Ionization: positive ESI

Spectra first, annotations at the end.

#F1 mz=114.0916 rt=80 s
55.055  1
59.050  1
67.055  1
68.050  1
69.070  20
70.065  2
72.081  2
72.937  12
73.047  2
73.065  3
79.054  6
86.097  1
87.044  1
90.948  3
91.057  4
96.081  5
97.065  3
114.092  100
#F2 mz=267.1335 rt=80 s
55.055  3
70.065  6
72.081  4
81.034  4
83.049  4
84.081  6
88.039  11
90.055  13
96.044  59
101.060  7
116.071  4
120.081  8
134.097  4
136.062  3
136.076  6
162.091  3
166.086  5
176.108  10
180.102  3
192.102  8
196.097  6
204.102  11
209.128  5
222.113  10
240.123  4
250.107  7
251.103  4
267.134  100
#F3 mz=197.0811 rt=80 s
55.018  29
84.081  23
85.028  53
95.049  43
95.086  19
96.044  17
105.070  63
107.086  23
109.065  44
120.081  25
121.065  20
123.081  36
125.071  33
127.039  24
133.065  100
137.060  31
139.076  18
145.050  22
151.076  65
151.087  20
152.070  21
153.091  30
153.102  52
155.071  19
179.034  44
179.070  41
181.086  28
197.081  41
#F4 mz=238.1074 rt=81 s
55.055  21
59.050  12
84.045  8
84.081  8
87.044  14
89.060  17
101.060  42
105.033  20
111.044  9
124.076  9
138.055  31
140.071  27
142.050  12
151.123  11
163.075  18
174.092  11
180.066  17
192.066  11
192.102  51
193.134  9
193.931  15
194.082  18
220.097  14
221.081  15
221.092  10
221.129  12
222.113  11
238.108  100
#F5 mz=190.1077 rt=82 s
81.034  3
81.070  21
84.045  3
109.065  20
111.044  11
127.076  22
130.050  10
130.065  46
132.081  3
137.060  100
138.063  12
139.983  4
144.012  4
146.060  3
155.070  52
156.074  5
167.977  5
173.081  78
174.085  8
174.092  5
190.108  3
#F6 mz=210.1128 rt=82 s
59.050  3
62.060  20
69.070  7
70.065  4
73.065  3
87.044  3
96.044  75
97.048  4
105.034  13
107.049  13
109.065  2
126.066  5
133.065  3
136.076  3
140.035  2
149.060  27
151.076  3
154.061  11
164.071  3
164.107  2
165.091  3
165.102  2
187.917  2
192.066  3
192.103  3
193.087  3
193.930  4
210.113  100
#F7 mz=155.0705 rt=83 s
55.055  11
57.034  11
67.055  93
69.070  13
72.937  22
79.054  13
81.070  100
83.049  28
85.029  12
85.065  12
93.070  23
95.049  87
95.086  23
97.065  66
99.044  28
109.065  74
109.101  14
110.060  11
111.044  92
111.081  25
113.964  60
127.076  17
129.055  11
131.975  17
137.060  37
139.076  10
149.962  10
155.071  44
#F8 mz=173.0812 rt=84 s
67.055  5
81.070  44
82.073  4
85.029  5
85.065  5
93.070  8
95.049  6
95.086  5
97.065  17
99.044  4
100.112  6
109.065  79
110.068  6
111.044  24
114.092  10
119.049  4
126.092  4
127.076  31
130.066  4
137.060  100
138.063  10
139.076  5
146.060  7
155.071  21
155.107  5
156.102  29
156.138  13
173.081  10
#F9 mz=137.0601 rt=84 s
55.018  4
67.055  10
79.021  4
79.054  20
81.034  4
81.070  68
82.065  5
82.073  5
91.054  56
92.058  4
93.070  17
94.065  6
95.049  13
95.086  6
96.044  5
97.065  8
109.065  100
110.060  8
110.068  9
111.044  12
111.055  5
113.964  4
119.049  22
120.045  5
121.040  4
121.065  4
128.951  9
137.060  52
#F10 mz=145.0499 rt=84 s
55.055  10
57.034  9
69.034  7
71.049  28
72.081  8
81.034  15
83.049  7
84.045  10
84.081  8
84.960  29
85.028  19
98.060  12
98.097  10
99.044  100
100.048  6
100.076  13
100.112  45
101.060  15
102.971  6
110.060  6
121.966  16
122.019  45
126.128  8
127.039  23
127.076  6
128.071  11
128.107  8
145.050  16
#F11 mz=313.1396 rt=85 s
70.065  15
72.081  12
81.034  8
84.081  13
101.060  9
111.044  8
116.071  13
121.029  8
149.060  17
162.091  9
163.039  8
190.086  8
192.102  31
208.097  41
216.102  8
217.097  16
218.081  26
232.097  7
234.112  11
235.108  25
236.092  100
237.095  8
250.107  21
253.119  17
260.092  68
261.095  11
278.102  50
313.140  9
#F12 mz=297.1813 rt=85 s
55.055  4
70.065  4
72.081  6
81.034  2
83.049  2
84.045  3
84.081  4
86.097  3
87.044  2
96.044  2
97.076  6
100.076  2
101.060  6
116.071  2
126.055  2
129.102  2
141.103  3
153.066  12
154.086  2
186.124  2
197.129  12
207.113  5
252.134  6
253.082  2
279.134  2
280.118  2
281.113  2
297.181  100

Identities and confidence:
F1 (114.0916): Ion formula C6H12NO+; adduct and structure open.
Peaks: m/z 55.055 C4H7+ (C2H5NO lost); m/z 59.050 C3H7O+ (C3H5N lost); m/z 67.055 C5H7+ (CH5NO lost); m/z 68.050 C4H6N+ (C2H6O lost); m/z 69.070 C5H9+ (CH3NO lost); m/z 70.065 C4H8N+ (C2H4O lost); m/z 72.081 C4H10N+ (C2H2O lost); m/z 73.065 C4H9O+ (C2H3N lost); m/z 79.054 C6H7+ (H2O + NH3 lost); m/z 96.081 C6H10N+ (H2O lost); m/z 97.065 C6H9O+ (NH3 lost); m/z 114.092 precursor
F2 (267.1335): Ion formula probably C13H19N2O4+.
Peaks: m/z 55.055 C4H7+; m/z 70.065 C4H8N+ (C9H11NO4 lost); m/z 72.081 C4H10N+ (C9H9NO4 lost); m/z 81.034 C5H5O+ (C8H14N2O3 lost); m/z 83.049 C5H7O+ (C8H12N2O3 lost); m/z 84.081 C5H10N+ (C8H9NO4 lost); m/z 88.039 C3H6NO2+ (C10H13NO2 lost); m/z 90.055 C3H8NO2+ (C10H11NO2 lost); m/z 96.044 C5H6NO+ (C8H13NO3 lost); m/z 101.060 C5H9O2+ (C8H10N2O2 lost); m/z 116.071 C5H10NO2+ (C8H9NO2 lost); m/z 120.081 C8H10N+ (C5H9NO4 lost); m/z 134.097 C9H12N+ (C4H7NO4 lost); m/z 136.076 C8H10NO+ (C5H9NO3 lost); m/z 162.091 C10H12NO+ (C3H7NO3 lost); m/z 166.086 C9H12NO2+ (C4H7NO2 lost); m/z 176.108 C11H14NO+ (C2H5NO3 lost); m/z 180.102 C10H14NO2+ (C3H5NO2 lost); m/z 192.102 C11H14NO2+ (C2H5NO2 lost); m/z 196.097 C10H14NO3+ (C3H5NO lost); m/z 204.102 C12H14NO2+ (CH5NO2 lost); m/z 209.128 C11H17N2O2+ (C2H2O2 lost); m/z 222.113 C12H16NO3+ (CH3NO lost); m/z 240.123 C12H18NO4+ (HCN lost); m/z 250.107 C13H16NO4+ (NH3 lost); m/z 251.103 C12H15N2O4+ (CH4 lost); m/z 267.134 precursor
F3 (197.0811): The ion is best explained as C10H13O4+.
Peaks: m/z 55.018 C3H3O+ (C7H10O3 lost); m/z 85.028 C4H5O2+ (C6H8O2 lost); m/z 95.049 C6H7O+ (C4H6O3 lost); m/z 95.086 C7H11+ (C3H2O4 lost); m/z 105.070 C8H9+ (C2H4O4 lost); m/z 107.086 C8H11+ (C2H2O4 lost); m/z 109.065 C7H9O+ (C3H4O3 lost); m/z 121.065 C8H9O+ (C2H4O3 lost); m/z 123.081 C8H11O+ (C2H2O3 lost); m/z 127.039 C6H7O3+ (C4H6O lost); m/z 133.065 C9H9O+ (CH2O2 + H2O lost); m/z 137.060 C8H9O2+ (C2H4O2 lost); m/z 139.076 C8H11O2+ (C2H2O2 lost); m/z 145.050 C6H9O4+ (C4H4 lost); m/z 151.076 C9H11O2+ (CH2O2 lost); m/z 153.091 C9H13O2+ (CO2 lost); m/z 155.071 C8H11O3+ (C2H2O lost); m/z 179.070 C10H11O3+ (H2O lost); m/z 197.081 precursor
F4 (238.1074): Ion C12H16NO4+, likely [M+H]+ of C12H15NO4; structure open.
Ranked candidates for C12H15NO4 [M+H]+: CC(C)=CC=C1C=C(C(=O)O)NC(C(=O)O)C1: 0.07; CC1OC(=O)Cn2c(C=O)ccc2C(O)C1C: 0.04; other: 0.89
Peaks: m/z 55.055 C4H7+ (C8H9NO4 lost); m/z 59.050 C3H7O+ (C9H9NO3 lost); m/z 84.045 C4H6NO+ (C8H10O3 lost); m/z 84.081 C5H10N+ (C7H6O4 lost); m/z 87.044 C4H7O2+ (C8H9NO2 lost); m/z 89.060 C4H9O2+ (C8H7NO2 lost); m/z 101.060 C5H9O2+ (C7H7NO2 lost); m/z 105.033 C7H5O+ (C5H11NO3 lost); m/z 111.044 C6H7O2+ (C6H9NO2 lost); m/z 124.076 C7H10NO+ (C5H6O3 lost); m/z 138.055 C7H8NO2+ (C5H8O2 lost); m/z 140.071 C7H10NO2+ (C5H6O2 lost); m/z 142.050 C6H8NO3+ (C6H8O lost); m/z 163.075 C10H11O2+ (C2H5NO2 lost); m/z 174.092 C11H12NO+ (CH2O2 + H2O lost); m/z 180.066 C9H10NO3+ (C3H6O lost); m/z 192.066 C10H10NO3+ (C2H6O lost); m/z 192.102 C11H14NO2+ (CH2O2 lost); m/z 194.082 C10H12NO3+ (C2H4O lost); m/z 220.097 C12H14NO3+ (H2O lost); m/z 221.081 C12H13O4+ (NH3 lost); m/z 238.108 precursor
F5 (190.1077): Ion C8H16NO4+, likely [M+NH4]+ of C8H12O4; structure open.
Peaks: m/z 81.070 C6H9+ (C2H7NO4 lost); m/z 109.065 C7H9O+ (CH7NO3 lost); m/z 111.044 C6H7O2+ (C2H9NO2 lost); m/z 127.076 C7H11O2+ (CH5NO2 lost); m/z 137.060 C8H9O2+ (2 H2O + NH3 lost); m/z 155.070 C8H11O3+ (H2O + NH3 lost); m/z 173.081 C8H13O4+ (NH3 lost); m/z 190.108 precursor
F6 (210.1128): Ion formula C11H16NO3+; adduct and structure open.
Peaks: m/z 62.060 C2H8NO+ (C9H8O2 lost); m/z 69.070 C5H9+ (C6H7NO3 lost); m/z 70.065 C4H8N+ (C7H8O3 lost); m/z 73.065 C4H9O+ (C7H7NO2 lost); m/z 87.044 C4H7O2+ (C7H9NO lost); m/z 96.044 C5H6NO+ (C6H10O2 lost); m/z 105.034 C7H5O+ (C4H11NO2 lost); m/z 107.049 C7H7O+ (C4H9NO2 lost); m/z 133.065 C9H9O+ (C2H7NO2 lost); m/z 136.076 C8H10NO+ (C3H6O2 lost); m/z 149.060 C9H9O2+ (C2H7NO lost); m/z 192.103 C11H14NO2+ (H2O lost); m/z 210.113 precursor
F7 (155.0705): Ion formula C8H11O3+; adduct and structure open.
Peaks: m/z 55.055 C4H7+ (C4H4O3 lost); m/z 57.034 C3H5O+ (C5H6O2 lost); m/z 67.055 C5H7+ (C3H4O3 lost); m/z 69.070 C5H9+ (C3H2O3 lost); m/z 79.054 C6H7+ (C2H4O3 lost); m/z 81.070 C6H9+ (C2H2O3 lost); m/z 83.049 C5H7O+ (C3H4O2 lost); m/z 85.029 C4H5O2+ (C4H6O lost); m/z 85.065 C5H9O+ (C3H2O2 lost); m/z 93.070 C7H9+ (CH2O3 lost); m/z 95.049 C6H7O+ (C2H4O2 lost); m/z 97.065 C6H9O+ (C2H2O2 lost); m/z 99.044 C5H7O2+ (C3H4O lost); m/z 109.065 C7H9O+ (CH2O2 lost); m/z 111.044 C6H7O2+ (C2H4O lost); m/z 111.081 C7H11O+ (CO2 lost); m/z 127.076 C7H11O2+ (CO lost); m/z 129.055 C6H9O3+ (C2H2 lost); m/z 137.060 C8H9O2+ (H2O lost); m/z 155.071 precursor
F8 (173.0812): Ion formula C8H13O4+; adduct and structure open.
Peaks: m/z 67.055 C5H7+ (C3H6O4 lost); m/z 81.070 C6H9+ (C2H4O4 lost); m/z 85.029 C4H5O2+ (C4H8O2 lost); m/z 85.065 C5H9O+ (C3H4O3 lost); m/z 93.070 C7H9+ (CH4O4 lost); m/z 95.049 C6H7O+ (C2H6O3 lost); m/z 95.086 C7H11+ (CH2O4 lost); m/z 97.065 C6H9O+ (C2H4O3 lost); m/z 99.044 C5H7O2+ (C3H6O2 lost); m/z 109.065 C7H9O+ (CH2O2 + H2O lost); m/z 111.044 C6H7O2+ (C2H6O2 lost); m/z 119.049 C8H7O+ (3 H2O lost); m/z 127.076 C7H11O2+ (CH2O2 lost); m/z 137.060 C8H9O2+ (2 H2O lost); m/z 155.071 C8H11O3+ (H2O lost); m/z 173.081 precursor
F9 (137.0601): Ion formula C8H9O2+; adduct and structure open.
Peaks: m/z 55.018 C3H3O+ (C5H6O lost); m/z 67.055 C5H7+ (C3H2O2 lost); m/z 79.054 C6H7+ (C2H2O2 lost); m/z 81.034 C5H5O+ (C3H4O lost); m/z 81.070 C6H9+ (C2O2 lost); m/z 91.054 C7H7+ (CH2O2 lost); m/z 93.070 C7H9+ (CO2 lost); m/z 95.049 C6H7O+ (C2H2O lost); m/z 109.065 C7H9O+ (CO lost); m/z 111.044 C6H7O2+ (C2H2 lost); m/z 119.049 C8H7O+ (H2O lost); m/z 137.060 precursor
F10 (145.0499): Ion formula C6H9O4+; adduct and structure open.
Peaks: m/z 55.055 C4H7+ (C2H2O4 lost); m/z 57.034 C3H5O+ (C3H4O3 lost); m/z 69.034 C4H5O+ (C2H4O3 lost); m/z 71.049 C4H7O+ (C2H2O3 lost); m/z 81.034 C5H5O+ (CH2O2 + H2O lost); m/z 83.049 C5H7O+ (CH2O3 lost); m/z 85.028 C4H5O2+ (C2H4O2 lost); m/z 99.044 C5H7O2+ (CH2O2 lost); m/z 101.060 C5H9O2+ (CO2 lost); m/z 127.039 C6H7O3+ (H2O lost); m/z 145.050 precursor
F11 (313.1396): Ion C14H21N2O6+, likely [M+H]+ of C14H20N2O6; structure open.
Peaks: m/z 70.065 C4H8N+; m/z 72.081 C4H10N+; m/z 81.034 C5H5O+; m/z 84.081 C5H10N+; m/z 101.060 C5H9O2+; m/z 111.044 C6H7O2+; m/z 116.071 C5H10NO2+ (C9H11NO4 lost); m/z 121.029 C7H5O2+ (C7H16N2O4 lost); m/z 149.060 C9H9O2+ (C5H12N2O4 lost); m/z 162.091 C10H12NO+ (C4H9NO5 lost); m/z 163.039 C9H7O3+ (C5H14N2O3 lost); m/z 190.086 C11H12NO2+ (C3H9NO4 lost); m/z 192.102 C11H14NO2+ (C3H7NO4 lost); m/z 208.097 C11H14NO3+ (C3H7NO3 lost); m/z 216.102 C13H14NO2+ (CH7NO4 lost); m/z 217.097 C12H13N2O2+ (C2H8O4 lost); m/z 218.081 C12H12NO3+ (C2H9NO3 lost); m/z 232.097 C13H14NO3+ (CH7NO3 lost); m/z 234.112 C13H16NO3+ (CH5NO3 lost); m/z 235.108 C12H15N2O3+ (C2H6O3 lost); m/z 236.092 C12H14NO4+ (C2H7NO2 lost); m/z 250.107 C13H16NO4+ (CH5NO2 lost); m/z 253.119 C12H17N2O4+ (C2H4O2 lost); m/z 260.092 C14H14NO4+ (2 H2O + NH3 lost); m/z 278.102 C14H16NO5+ (H2O + NH3 lost); m/z 313.140 precursor
F12 (297.1813): Ion formula C15H25N2O4+; adduct and structure open.
Peaks: m/z 55.055 C4H7+; m/z 70.065 C4H8N+; m/z 72.081 C4H10N+; m/z 81.034 C5H5O+; m/z 83.049 C5H7O+; m/z 84.045 C4H6NO+; m/z 84.081 C5H10N+; m/z 86.097 C5H12N+; m/z 87.044 C4H7O2+; m/z 96.044 C5H6NO+; m/z 97.076 C5H9N2+; m/z 100.076 C5H10NO+ (C10H15NO3 lost); m/z 101.060 C5H9O2+ (C10H16N2O2 lost); m/z 116.071 C5H10NO2+ (C10H15NO2 lost); m/z 126.055 C6H8NO2+ (C9H17NO2 lost); m/z 129.102 C6H13N2O+ (C9H12O3 lost); m/z 141.103 C7H13N2O+ (C8H12O3 lost); m/z 153.066 C7H9N2O2+ (C8H16O2 lost); m/z 154.086 C8H12NO2+ (C7H13NO2 lost); m/z 197.129 C10H17N2O2+ (C5H8O2 lost); m/z 207.113 C11H15N2O2+ (C4H10O2 lost); m/z 297.181 precursor
